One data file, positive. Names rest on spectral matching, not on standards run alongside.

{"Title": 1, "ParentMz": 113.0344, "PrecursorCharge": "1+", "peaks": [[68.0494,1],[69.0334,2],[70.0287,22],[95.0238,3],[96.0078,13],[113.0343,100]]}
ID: Fragments: 96.0078 C4H2NO2+, 70.0287 C3H4NO+. Ion formula C4H5N2O2+; adduct and structure open. tR 16 s.

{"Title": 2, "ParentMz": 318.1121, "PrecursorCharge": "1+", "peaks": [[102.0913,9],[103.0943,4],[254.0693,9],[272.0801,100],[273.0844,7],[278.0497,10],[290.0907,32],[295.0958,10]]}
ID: Unknown. tR 153 s.

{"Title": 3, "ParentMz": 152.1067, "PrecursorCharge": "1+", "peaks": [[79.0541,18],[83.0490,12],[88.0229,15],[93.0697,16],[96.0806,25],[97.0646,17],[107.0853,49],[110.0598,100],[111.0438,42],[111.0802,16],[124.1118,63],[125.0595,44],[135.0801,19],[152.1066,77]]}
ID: Ion formula C9H14NO+; adduct and structure open. tR 168 s.

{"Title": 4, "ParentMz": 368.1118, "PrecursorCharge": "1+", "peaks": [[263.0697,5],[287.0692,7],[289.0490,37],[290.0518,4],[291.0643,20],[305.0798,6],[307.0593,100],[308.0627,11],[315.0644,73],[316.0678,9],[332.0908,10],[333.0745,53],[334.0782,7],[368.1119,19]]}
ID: Ion C20H18NO6+, likely [M+H]+ of C20H17NO6; structure open. tR 160 s.
Structure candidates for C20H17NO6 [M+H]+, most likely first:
CC(O)C1(N)CC(=O)c2c(O)c3c(c(O)c2C1)C(=O)c1ccccc1C3=O (in silico) (0.09)
CC(=O)C1Cc2c(O)c3c(c(O)c2C(N)(O)C1)C(=O)c1ccccc1C3=O (0.05)
NCC(=O)C1Cc2c(O)c3c(c(O)c2C(O)C1)C(=O)c1ccccc1C3=O (0.05)
not listed (0.81)

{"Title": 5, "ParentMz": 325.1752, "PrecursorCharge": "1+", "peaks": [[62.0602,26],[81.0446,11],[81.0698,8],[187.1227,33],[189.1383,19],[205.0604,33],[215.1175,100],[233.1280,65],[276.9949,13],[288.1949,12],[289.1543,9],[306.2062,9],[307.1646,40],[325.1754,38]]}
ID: Assigned ions: 307.1646 C16H23N2O4+, 233.1280 C13H17N2O2+, 215.1175 C13H15N2O+. Best ion formula, uncertain: C16H25N2O5+. tR 162 s.

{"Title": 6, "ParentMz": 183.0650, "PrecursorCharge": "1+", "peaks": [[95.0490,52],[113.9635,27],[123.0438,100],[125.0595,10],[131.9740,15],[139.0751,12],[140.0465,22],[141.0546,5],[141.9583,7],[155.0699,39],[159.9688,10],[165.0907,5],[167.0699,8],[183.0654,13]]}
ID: Formula C9H10O4, ion [M+H]+. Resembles Syringaldehyde (COc1cc(C=O)cc(OC)c1O) but not peak for peak; possibly an isomer. tR 169 s.

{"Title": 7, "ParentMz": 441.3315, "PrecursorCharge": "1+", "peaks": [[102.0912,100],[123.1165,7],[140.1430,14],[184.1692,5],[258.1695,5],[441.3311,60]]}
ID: Ion C24H45N2O5+, likely [M+H]+ of C24H44N2O5; structure open. tR 118 s.
Structure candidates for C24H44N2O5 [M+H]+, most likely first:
CC1(C)CC(OC(=O)CCC(=O)OC2CC(C)(C)N(CCO)C(C)(C)C2)CC(C)(C)N1 (in silico) (0.16)
not listed (0.84)

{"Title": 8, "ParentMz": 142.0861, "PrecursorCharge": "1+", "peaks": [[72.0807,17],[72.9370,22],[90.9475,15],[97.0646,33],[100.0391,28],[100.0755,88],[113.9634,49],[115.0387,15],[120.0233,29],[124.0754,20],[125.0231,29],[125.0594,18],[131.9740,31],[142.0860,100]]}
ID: Main product ions: 124.0754 C7H10NO+, 100.0755 C5H10NO+, 100.0391 C4H6NO2+, 97.0646 C6H9O+. Ion formula C7H12NO2+; adduct and structure open. tR 35 s.

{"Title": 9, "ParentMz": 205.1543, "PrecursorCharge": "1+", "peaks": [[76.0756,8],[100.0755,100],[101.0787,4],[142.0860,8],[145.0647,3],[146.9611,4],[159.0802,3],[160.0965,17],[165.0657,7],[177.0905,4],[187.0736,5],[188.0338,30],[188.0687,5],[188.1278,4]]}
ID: Ion formula C9H21N2O3+; adduct and structure open. tR 35 s.

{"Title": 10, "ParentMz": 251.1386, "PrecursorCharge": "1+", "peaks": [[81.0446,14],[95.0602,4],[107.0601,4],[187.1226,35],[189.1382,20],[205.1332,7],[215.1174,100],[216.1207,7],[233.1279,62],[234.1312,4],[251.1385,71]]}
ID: Main product ions: 233.1279 C13H17N2O2+, 215.1174 C13H15N2O+, 205.1332 C12H17N2O+, 189.1382 C12H17N2+, 187.1226 C12H15N2+, 81.0446 C4H5N2+. Ion C13H19N2O3+, likely [M+H]+ of C13H18N2O3; structure open. tR 168 s.

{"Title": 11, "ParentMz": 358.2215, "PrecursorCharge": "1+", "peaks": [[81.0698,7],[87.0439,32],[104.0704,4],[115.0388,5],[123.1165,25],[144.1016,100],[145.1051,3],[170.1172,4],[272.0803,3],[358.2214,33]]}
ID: Fragments: 144.1016 C7H14NO2+, 123.1165 C9H15+, 87.0439 C4H7O2+. Ion formula C18H32NO6+; adduct and structure open. tR 169 s.

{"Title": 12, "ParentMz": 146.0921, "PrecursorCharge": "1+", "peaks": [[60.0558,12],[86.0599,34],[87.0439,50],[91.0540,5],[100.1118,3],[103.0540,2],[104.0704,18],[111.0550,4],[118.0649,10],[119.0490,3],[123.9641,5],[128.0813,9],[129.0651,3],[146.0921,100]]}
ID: Ion C5H12N3O2+, likely [M+H]+ of C5H11N3O2; structure open. Likely class: Carboxylic acids and derivatives. tR 21 s.
Structure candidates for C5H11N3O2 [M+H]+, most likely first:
4-guanidinobutanoic acid, NC(N)=NCCCC(=O)O (0.30)
4-(hydrazinylmethylideneamino)butanoic acid, NN=CNCCCC(=O)O (0.18)
not listed (0.52)

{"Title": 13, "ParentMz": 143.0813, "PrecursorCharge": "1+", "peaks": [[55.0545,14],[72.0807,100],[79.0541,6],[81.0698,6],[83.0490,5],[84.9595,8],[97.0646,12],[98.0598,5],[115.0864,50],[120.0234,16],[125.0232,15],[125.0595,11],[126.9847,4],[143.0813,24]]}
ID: Main product ions: 115.0864 C5H11N2O+, 72.0807 C4H10N+. Ion C6H11N2O2+, likely [M+H]+ of C6H10N2O2; structure open. tR 43 s.
Structure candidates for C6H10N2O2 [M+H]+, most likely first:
AC1LGXVR, CC(C)C1NC(=O)NC1=O (0.24)
not listed (0.76)

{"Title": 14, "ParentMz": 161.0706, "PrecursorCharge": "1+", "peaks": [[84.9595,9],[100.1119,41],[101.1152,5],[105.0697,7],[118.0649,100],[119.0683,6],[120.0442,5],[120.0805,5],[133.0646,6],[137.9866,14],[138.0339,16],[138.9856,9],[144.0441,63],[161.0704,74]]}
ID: Fragments: 144.0441 C9H6NO+, 120.0442 C7H6NO+, 118.0649 C8H8N+, 105.0697 C8H9+. Ion C9H9N2O+, likely [M+H]+ of C9H8N2O; structure open. tR 110 s.

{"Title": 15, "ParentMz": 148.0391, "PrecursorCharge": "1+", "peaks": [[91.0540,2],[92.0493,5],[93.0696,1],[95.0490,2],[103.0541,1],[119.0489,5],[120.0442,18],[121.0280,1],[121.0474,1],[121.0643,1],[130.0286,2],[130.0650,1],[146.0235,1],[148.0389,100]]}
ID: Fragments: 121.0280 C7H5O2+, 120.0442 C7H6NO+, 92.0493 C6H6N+. Ion formula C8H6NO2+; adduct and structure open. tR 170 s.
Structure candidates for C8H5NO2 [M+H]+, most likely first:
Isatin, O=C1C(O)=Nc2ccccc21 (0.22)
Phthalimide, O=C1N=C(O)c2ccccc21 (0.09)
not listed (0.69)

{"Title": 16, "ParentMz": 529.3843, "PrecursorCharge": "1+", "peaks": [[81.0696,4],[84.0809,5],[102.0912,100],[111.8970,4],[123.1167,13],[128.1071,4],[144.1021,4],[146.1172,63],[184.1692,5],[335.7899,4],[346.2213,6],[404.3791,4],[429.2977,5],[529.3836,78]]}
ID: Ion C28H53N2O7+, likely [M+H]+ of C28H52N2O7; structure open. tR 142 s.

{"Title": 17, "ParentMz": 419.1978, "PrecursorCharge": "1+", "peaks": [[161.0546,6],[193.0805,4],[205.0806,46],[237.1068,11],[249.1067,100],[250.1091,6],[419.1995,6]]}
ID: Unassigned. tR 133 s.

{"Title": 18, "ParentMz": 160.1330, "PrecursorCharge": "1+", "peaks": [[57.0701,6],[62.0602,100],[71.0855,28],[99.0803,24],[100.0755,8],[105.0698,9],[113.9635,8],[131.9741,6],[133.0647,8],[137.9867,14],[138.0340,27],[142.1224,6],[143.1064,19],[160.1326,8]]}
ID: Ion formula C8H18NO2+; adduct and structure open. tR 154 s.

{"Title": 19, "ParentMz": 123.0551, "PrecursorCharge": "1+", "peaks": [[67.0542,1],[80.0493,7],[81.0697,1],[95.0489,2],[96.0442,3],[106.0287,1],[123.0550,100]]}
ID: Ion formula C6H7N2O+; adduct and structure open. Likely class: Pyridines and derivatives. tR 27 s.

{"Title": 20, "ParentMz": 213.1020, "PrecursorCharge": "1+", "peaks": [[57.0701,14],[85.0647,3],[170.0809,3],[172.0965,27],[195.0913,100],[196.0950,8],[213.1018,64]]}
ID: Ion C13H13N2O+, likely [M+H]+ of C13H12N2O; structure open. tR 176 s.
Structure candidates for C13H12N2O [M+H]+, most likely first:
Cordysinin C, CC(O)c1nccc2c1[nH]c1ccccc12 (0.16)
2-(9H-beta-Carbolin-1-yl)ethanol, OCCc1nccc2c1[nH]c1ccccc12 (0.10)
not listed (0.74)

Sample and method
Organism or sample type: Alternaria
MS platform: Q Exactive
Run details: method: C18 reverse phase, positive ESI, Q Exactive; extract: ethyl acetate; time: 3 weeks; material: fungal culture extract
Dataset: Chemical and Genetic Fungal Diversity
